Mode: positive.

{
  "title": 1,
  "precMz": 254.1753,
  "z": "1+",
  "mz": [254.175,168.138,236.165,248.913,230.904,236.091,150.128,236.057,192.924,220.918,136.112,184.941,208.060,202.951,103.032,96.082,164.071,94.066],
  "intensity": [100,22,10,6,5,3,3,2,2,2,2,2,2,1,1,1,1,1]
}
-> The ion is C14H24NO3+. Another ion of the same compound would help confirm this. Estimated probability 0.94. Observed at 1.3 min.
Peak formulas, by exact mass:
94.066 C6H8N+
96.082 C6H10N+
136.112 C9H14N+
150.128 C10H16N+
168.138 C10H18NO+ (loss of C4H6O2)
236.165 C14H22NO2+ (loss of H2O)
254.175 C14H24NO3+ (precursor)

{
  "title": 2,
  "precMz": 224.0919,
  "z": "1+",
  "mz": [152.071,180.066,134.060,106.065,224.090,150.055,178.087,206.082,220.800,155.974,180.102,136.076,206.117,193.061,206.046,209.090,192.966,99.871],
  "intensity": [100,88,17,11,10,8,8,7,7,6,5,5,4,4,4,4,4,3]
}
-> The ion is C11H14NO4+. Estimated probability 1.00. Observed at 1.3 min.
Peak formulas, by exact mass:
106.065 C7H8N+
134.060 C8H8NO+ (loss of C3H6O3)
136.076 C8H10NO+ (loss of C3H4O3)
150.055 C8H8NO2+ (loss of C3H6O2)
152.071 C8H10NO2+ (loss of C3H4O2)
178.087 C10H12NO2+ (loss of CH2O2)
180.066 C9H10NO3+ (loss of C2H4O)
180.102 C10H14NO2+ (loss of CO2)
206.082 C11H12NO3+ (loss of H2O)
224.090 C11H14NO4+ (precursor)

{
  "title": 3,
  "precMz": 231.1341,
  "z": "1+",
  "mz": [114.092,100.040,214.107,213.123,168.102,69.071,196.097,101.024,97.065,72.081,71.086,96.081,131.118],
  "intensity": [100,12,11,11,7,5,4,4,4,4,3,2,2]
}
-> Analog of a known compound (NCCCCNC(=O)CCC(=O)O); mass difference +42.0106, +C2H2O. That gives C10H18N2O4 ([M+H]+). The scaffold is a hypothesis. Observed at 1.4 min.
Peak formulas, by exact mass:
72.081 C4H10N+
97.065 C6H9O+
100.040 C4H6NO2+
101.024 C4H5O3+
114.092 C6H12NO+
168.102 C9H14NO2+ (loss of CH5NO2)
196.097 C10H14NO3+ (loss of H2O + NH3)
214.107 C10H16NO4+ (loss of NH3)

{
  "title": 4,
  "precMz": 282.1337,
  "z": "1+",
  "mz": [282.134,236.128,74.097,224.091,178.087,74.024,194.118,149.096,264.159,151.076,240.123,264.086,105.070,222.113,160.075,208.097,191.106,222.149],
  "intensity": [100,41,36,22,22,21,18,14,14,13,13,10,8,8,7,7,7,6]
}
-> C14H20NO5+; most likely C14H19NO5 as [M+H]+. No structure assigned. Estimated probability 0.95. Observed at 1.4 min.
Peak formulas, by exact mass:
74.024 C2H4NO2+
74.097 C4H12N+
105.070 C8H9+
149.096 C10H13O+
151.076 C9H11O2+
178.087 C10H12NO2+
194.118 C11H16NO2+ (loss of C3H4O3)
208.097 C11H14NO3+ (loss of C3H6O2)
222.113 C12H16NO3+ (loss of C2H4O2)
236.128 C13H18NO3+ (loss of CH2O2)
240.123 C12H18NO4+ (loss of C2H2O)
282.134 C14H20NO5+ (precursor)
Chance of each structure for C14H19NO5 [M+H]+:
CC(=O)CC(C)NC(Cc1ccc(O)c(O)c1)C(=O)O (0.14)
not listed (0.86)

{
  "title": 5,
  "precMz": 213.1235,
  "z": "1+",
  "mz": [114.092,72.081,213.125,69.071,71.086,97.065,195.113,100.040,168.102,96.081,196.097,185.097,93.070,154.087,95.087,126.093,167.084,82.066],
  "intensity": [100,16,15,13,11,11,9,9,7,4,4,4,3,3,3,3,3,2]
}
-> The ion is C10H17N2O3+. Estimated probability 1.00. Observed at 1.5 min.
Peak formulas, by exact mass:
69.071 C5H9+
71.086 C5H11+
72.081 C4H10N+
97.065 C6H9O+
100.040 C4H6NO2+
114.092 C6H12NO+ (loss of C4H5NO2)
168.102 C9H14NO2+ (loss of CH3NO)
195.113 C10H15N2O2+ (loss of H2O)
213.125 C10H17N2O3+ (precursor)

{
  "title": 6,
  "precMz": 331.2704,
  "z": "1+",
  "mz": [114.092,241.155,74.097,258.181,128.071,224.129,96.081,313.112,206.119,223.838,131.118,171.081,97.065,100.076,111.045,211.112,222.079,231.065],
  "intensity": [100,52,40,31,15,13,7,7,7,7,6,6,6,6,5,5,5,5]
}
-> The ion is C16H35N4O3+. Another ion of the same compound would help confirm this. Estimated probability 0.90. Observed at 1.6 min.
Peak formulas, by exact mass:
74.097 C4H12N+
96.081 C6H10N+
97.065 C6H9O+
100.076 C5H10NO+
111.045 C6H7O2+
114.092 C6H12NO+
128.071 C6H10NO2+
131.118 C6H15N2O+
171.081 C12H11O+
258.181 C12H24N3O3+ (loss of C4H11N)

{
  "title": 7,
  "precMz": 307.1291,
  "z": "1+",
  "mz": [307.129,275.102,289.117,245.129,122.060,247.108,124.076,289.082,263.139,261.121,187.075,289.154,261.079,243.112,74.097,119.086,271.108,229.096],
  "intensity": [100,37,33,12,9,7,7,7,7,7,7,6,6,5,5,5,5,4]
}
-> The ion is C15H19N2O5+. Estimated probability 0.94. Observed at 1.6 min.
Peak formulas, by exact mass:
74.097 C4H12N+
119.086 C9H11+
122.060 C7H8NO+
124.076 C7H10NO+
187.075 C12H11O2+
243.112 C11H17NO5+•
245.129 C14H17N2O2+ (loss of CH2O3)
247.108 C13H15N2O3+ (loss of C2H4O2)
263.139 C14H19N2O3+ (loss of CO2)
271.108 C15H15N2O3+ (loss of 2 H2O)
275.102 C14H15N2O4+ (loss of CH4O)
307.129 C15H19N2O5+ (precursor)

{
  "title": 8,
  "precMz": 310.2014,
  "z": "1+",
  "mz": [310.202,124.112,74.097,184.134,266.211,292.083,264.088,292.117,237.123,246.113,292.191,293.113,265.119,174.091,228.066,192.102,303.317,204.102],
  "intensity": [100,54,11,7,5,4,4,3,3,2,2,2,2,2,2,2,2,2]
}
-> The ion is C17H28NO4+. Estimated probability 0.98. Observed at 1.7 min.
Peak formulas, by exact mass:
74.097 C4H12N+
124.112 C8H14N+
184.134 C10H18NO2+
266.211 C16H28NO2+ (loss of CO2)
292.191 C17H26NO3+ (loss of H2O)
310.202 C17H28NO4+ (precursor)

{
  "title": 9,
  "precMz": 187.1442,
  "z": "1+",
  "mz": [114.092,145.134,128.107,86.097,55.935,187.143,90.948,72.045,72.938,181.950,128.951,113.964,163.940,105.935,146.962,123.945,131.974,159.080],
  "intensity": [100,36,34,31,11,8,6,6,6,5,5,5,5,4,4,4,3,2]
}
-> C9H19N2O2+; most likely C9H18N2O2 as [M+H]+. No structure assigned. Estimated probability 0.97. Observed at 1.7 min.
Peak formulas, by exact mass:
72.045 C3H6NO+
86.097 C5H12N+
114.092 C6H12NO+ (loss of C3H7NO)
128.107 C7H14NO+ (loss of C2H5NO)
145.134 C7H17N2O+ (loss of C2H2O)
187.143 C9H19N2O2+ (precursor)
Chance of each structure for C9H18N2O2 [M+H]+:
N-(4-acetamidobutyl)propanamide, CCC(=O)NCCCCNC(C)=O (in silico) (0.07)
N-(5-acetamidopentyl)acetamide, CC(=O)NCCCCCNC(C)=O (0.07)
not listed (0.86)

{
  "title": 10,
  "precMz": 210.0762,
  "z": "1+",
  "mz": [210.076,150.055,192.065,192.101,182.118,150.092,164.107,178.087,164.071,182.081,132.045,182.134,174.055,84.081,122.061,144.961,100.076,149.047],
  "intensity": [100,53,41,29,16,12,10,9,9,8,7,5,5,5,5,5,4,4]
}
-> The ion is C10H12NO4+. Estimated probability 0.99. Observed at 2.0 min.
Peak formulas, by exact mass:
122.061 C7H8NO+ (loss of C3H4O3)
132.045 C8H6NO+ (loss of C2H6O3)
150.055 C8H8NO2+ (loss of C2H4O2)
164.071 C9H10NO2+ (loss of CH2O2)
174.055 C10H8NO2+ (loss of 2 H2O)
182.081 C9H12NO3+ (loss of CO)
192.065 C10H10NO3+ (loss of H2O)
210.076 C10H12NO4+ (precursor)

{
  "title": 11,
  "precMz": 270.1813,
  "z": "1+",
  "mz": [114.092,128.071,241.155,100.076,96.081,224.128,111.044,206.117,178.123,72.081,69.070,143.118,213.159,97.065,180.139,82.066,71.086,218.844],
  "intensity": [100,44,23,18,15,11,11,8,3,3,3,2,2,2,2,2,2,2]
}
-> The ion is C13H24N3O3+. Another ion of the same compound would help confirm this. Estimated probability 0.95. Observed at 2.1 min.
Peak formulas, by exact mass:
96.081 C6H10N+
100.076 C5H10NO+
111.044 C6H7O2+
114.092 C6H12NO+
128.071 C6H10NO2+
206.117 C12H16NO2+ (loss of CH8N2O)
224.128 C12H18NO3+ (loss of CH6N2)
241.155 C12H21N2O3+ (loss of CH3N)

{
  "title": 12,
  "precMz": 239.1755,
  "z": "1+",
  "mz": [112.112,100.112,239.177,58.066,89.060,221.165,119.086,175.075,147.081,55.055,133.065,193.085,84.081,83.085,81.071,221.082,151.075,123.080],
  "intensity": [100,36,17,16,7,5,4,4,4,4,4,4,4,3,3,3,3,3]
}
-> C13H23N2O2+; most likely C13H22N2O2 as [M+H]+. No structure assigned. Estimated probability 0.83. Observed at 2.4 min.
Peak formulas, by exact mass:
58.066 C3H8N+
100.112 C6H14N+
112.112 C7H14N+
119.086 C9H11+
221.165 C13H21N2O+ (loss of H2O)
239.177 C13H23N2O2+ (precursor)

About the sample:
Source given for the study: environmental samples
Mass spectrometer: Q Exactive HF
Preparation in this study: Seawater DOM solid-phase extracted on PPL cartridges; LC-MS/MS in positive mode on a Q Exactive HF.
Method: LC-MS/MS positive mode, Q Exactive HF
Setting: incubation experiment E2
Extract: PPL solid-phase extraction
Material: seawater dissolved organic matter
Title: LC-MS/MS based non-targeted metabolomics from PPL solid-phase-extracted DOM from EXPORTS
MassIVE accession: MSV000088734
